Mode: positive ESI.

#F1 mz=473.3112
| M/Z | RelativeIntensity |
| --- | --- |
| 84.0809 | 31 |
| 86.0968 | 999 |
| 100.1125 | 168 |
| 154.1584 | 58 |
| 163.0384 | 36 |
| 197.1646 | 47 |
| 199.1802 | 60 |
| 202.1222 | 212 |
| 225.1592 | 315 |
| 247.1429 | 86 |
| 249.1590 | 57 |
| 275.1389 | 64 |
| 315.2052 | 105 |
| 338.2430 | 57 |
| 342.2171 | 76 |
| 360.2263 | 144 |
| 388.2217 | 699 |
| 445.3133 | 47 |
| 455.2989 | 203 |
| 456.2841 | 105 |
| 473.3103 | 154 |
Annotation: C26H41N4O4+; most likely C26H40N4O4 as [M+H]+. No structure assigned. (p = 0.97). Retention time: 5.1 min.
Fragment ions: 86.0968 = C5H12N+ | 100.1125 = C6H14N+ | 154.1584 = C10H20N+ | 197.1646 = C11H21N2O+ | 199.1802 = C11H23N2O+ | 202.1222 = C13H16NO+ | 225.1592 = C12H21N2O2+ | 247.1429 = C14H19N2O2+ | 249.1590 = C14H21N2O2+ | 275.1389 = C15H19N2O3+ | 315.2052 = C19H27N2O2+ | 338.2430 = C18H32N3O3+ | 342.2171 = C20H28N3O2+ | 360.2263 = C20H30N3O3+ | 388.2217 = C21H30N3O4+ | 456.2841 = C26H38N3O4+ | 473.3103 = C26H41N4O4+ precursor

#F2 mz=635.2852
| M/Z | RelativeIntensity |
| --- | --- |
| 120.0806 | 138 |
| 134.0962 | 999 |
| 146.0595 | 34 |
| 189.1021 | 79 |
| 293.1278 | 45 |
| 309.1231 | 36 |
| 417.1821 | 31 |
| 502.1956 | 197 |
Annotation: C37H39N4O6+; most likely C37H38N4O6 as [M+H]+. No structure assigned. Class: Carboxylic acids and derivatives. (p = 0.96). Retention time: 5.1 min.
Fragment ions: 120.0806 = C8H10N+ | 134.0962 = C9H12N+ | 189.1021 = C11H13N2O+ | 293.1278 = C18H17N2O2+ | 502.1956 = C28H28N3O6+
Chance of each structure for C37H38N4O6 [M+H]+: 0.14 CNC(Cc1ccccc1)C(=O)NC1C(O)=NC(Cc2ccccc2)C(O)=NC(C(=O)O)Cc2ccc(cc2)OC1c1ccccc1 (in silico) | 0.86 not listed

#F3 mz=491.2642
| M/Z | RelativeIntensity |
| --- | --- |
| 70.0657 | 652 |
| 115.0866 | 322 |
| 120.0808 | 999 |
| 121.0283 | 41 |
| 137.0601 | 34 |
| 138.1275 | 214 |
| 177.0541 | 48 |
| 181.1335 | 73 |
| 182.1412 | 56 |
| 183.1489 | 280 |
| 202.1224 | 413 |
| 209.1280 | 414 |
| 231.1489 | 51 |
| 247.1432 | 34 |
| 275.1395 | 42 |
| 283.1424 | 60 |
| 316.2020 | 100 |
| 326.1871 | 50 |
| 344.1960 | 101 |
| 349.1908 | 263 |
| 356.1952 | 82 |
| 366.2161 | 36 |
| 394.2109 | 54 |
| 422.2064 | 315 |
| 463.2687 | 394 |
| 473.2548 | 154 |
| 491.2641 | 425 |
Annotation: C28H35N4O4+; most likely C28H34N4O4 as [M+H]+. No structure assigned. Class: Carboxylic acids and derivatives. (p = 0.97). Retention time: 5.1 min.
Fragment ions: 70.0657 = C4H8N+ | 115.0866 = C5H11N2O+ | 120.0808 = C8H10N+ | 121.0283 = C7H5O2+ | 138.1275 = C9H16N+ | 177.0541 = C10H9O3+ | 181.1335 = C10H17N2O+ | 183.1489 = C10H19N2O+ | 202.1224 = C13H16NO+ | 209.1280 = C11H17N2O2+ | 231.1489 = C14H19N2O+ | 275.1395 = C15H19N2O3+ | 316.2020 = C18H26N3O2+ | 326.1871 = C19H24N3O2+ | 344.1960 = C19H26N3O3+ | 349.1908 = C22H25N2O2+ | 356.1952 = C20H26N3O3+ | 394.2109 = C23H28N3O3+ | 422.2064 = C24H28N3O4+ | 463.2687 = C27H35N4O3+ | 473.2548 = C28H33N4O3+ | 491.2641 = C28H35N4O4+ precursor
Chance of each structure for C28H34N4O4 [M+H]+: 0.13 CC(C)C1Oc2ccc(cc2)C=CNC(=O)C(Cc2ccccc2)NC(=O)C1NC(=O)C1CCCN1 (in silico) | 0.87 not listed

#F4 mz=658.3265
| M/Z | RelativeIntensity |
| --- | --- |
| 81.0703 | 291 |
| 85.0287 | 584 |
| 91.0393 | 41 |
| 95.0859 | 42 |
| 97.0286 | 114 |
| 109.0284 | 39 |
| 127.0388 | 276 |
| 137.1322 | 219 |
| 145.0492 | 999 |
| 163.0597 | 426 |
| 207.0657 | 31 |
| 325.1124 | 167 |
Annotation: C28H52NO16+; most likely C28H48O16 as [M+NH4]+. No structure assigned. (p = 0.99). Retention time: 5.2 min.
Fragment ions: 81.0703 = C6H9+ | 85.0287 = C4H5O2+ | 91.0393 = C3H7O3+ | 95.0859 = C7H11+ | 97.0286 = C5H5O2+ | 127.0388 = C6H7O3+ | 137.1322 = C10H17+ | 145.0492 = C6H9O4+ | 163.0597 = C6H11O5+ | 325.1124 = C12H21O10+

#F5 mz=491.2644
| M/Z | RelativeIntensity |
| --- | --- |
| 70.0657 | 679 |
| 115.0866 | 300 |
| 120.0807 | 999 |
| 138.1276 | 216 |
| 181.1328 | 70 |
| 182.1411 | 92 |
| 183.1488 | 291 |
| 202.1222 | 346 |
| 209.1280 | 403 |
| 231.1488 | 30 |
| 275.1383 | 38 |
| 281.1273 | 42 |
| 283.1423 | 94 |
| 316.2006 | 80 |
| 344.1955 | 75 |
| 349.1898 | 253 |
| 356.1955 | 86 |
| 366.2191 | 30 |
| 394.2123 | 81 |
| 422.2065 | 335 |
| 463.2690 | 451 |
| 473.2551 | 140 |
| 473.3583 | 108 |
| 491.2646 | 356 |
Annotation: C28H35N4O4+; most likely C28H34N4O4 as [M+H]+. No structure assigned. Class: Carboxylic acids and derivatives. (p = 0.97). Retention time: 5.2 min.
Fragment ions: 70.0657 = C4H8N+ | 115.0866 = C5H11N2O+ | 120.0807 = C8H10N+ | 138.1276 = C9H16N+ | 181.1328 = C10H17N2O+ | 183.1488 = C10H19N2O+ | 202.1222 = C13H16NO+ | 209.1280 = C11H17N2O2+ | 281.1273 = C17H17N2O2+ | 316.2006 = C18H26N3O2+ | 344.1955 = C19H26N3O3+ | 349.1898 = C22H25N2O2+ | 356.1955 = C20H26N3O3+ | 394.2123 = C23H28N3O3+ | 422.2065 = C24H28N3O4+ | 463.2690 = C27H35N4O3+ | 473.2551 = C28H33N4O3+ | 491.2646 = C28H35N4O4+ precursor
Chance of each structure for C28H34N4O4 [M+H]+: 0.13 CC(C)C1Oc2ccc(cc2)C=CNC(=O)C(Cc2ccccc2)NC(=O)C1NC(=O)C1CCCN1 (in silico) | 0.87 not listed

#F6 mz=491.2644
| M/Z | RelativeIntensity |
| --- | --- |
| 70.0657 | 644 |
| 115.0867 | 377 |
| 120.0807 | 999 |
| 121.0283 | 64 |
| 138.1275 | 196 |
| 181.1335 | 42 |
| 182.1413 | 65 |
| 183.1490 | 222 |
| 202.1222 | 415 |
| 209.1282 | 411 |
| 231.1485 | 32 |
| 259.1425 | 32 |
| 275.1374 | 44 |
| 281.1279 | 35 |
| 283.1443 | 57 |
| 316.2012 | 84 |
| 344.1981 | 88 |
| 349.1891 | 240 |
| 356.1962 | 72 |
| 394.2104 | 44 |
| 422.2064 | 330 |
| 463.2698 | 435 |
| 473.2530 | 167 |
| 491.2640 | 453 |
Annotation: C28H35N4O4+; most likely C28H34N4O4 as [M+H]+. No structure assigned. (p = 0.97). Retention time: 5.1 min.
Fragment ions: 70.0657 = C4H8N+ | 115.0867 = C5H11N2O+ | 120.0807 = C8H10N+ | 121.0283 = C7H5O2+ | 138.1275 = C9H16N+ | 181.1335 = C10H17N2O+ | 183.1490 = C10H19N2O+ | 202.1222 = C13H16NO+ | 209.1282 = C11H17N2O2+ | 283.1443 = C17H19N2O2+ | 316.2012 = C18H26N3O2+ | 349.1891 = C22H25N2O2+ | 356.1962 = C20H26N3O3+ | 394.2104 = C23H28N3O3+ | 422.2064 = C24H28N3O4+ | 463.2698 = C27H35N4O3+ | 473.2530 = C28H33N4O3+ | 491.2640 = C28H35N4O4+ precursor
Chance of each structure for C28H34N4O4 [M+H]+: 0.13 CC(C)C1Oc2ccc(cc2)C=CNC(=O)C(Cc2ccccc2)NC(=O)C1NC(=O)C1CCCN1 (in silico) | 0.87 not listed

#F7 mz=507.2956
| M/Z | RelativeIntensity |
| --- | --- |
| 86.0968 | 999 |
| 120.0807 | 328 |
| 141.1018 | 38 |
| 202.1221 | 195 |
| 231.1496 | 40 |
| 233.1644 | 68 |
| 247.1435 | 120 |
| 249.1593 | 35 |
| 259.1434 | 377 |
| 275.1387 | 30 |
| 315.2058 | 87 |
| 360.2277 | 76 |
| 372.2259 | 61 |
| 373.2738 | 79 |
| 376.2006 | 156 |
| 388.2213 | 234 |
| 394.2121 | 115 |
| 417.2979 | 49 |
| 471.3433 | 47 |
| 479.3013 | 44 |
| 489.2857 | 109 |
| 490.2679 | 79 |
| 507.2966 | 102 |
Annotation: C29H39N4O4+; most likely C29H38N4O4 as [M+H]+. No structure assigned. Class: Carboxylic acids and derivatives. (p = 0.98). Retention time: 5.2 min.
Fragment ions: 86.0968 = C5H12N+ | 120.0807 = C8H10N+ | 202.1221 = C13H16NO+ | 231.1496 = C14H19N2O+ | 233.1644 = C14H21N2O+ | 247.1435 = C14H19N2O2+ | 259.1434 = C15H19N2O2+ | 315.2058 = C19H27N2O2+ | 360.2277 = C20H30N3O3+ | 376.2006 = C23H26N3O2+ | 388.2213 = C21H30N3O4+ | 394.2121 = C23H28N3O3+ | 479.3013 = C28H39N4O3+ | 489.2857 = C29H37N4O3+ | 490.2679 = C29H36N3O4+ | 507.2966 = C29H39N4O4+ precursor
Chance of each structure: 0.06 CCC(C)C1NC(=O)C(NC(=O)C(N)Cc2ccccc2)C(C(C)C)Oc2ccc(cc2)C=CNC1=O as [M+H]+ (in silico) | 0.04 CC(C)CC1NC(=O)C(NC(=O)C(N)Cc2ccccc2)C(C(C)C)Oc2ccc(cc2)C(O)CNC1=O as [M+H-H2O]+ | 0.90 not listed

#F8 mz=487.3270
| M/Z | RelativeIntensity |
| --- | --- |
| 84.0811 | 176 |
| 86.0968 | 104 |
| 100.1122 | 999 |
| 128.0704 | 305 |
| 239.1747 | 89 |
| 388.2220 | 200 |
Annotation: C27H43N4O4+; most likely C27H42N4O4 as [M+H]+. No structure assigned. (p = 0.95). Retention time: 5.2 min.
Fragment ions: 84.0811 = C5H10N+ | 86.0968 = C5H12N+ | 100.1122 = C6H14N+ | 128.0704 = C6H10NO2+ | 239.1747 = C13H23N2O2+ | 388.2220 = C21H30N3O4+

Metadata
Organism or sample type: Ceanothus americanus
MS platform: Orbitrap Fusion
Sample: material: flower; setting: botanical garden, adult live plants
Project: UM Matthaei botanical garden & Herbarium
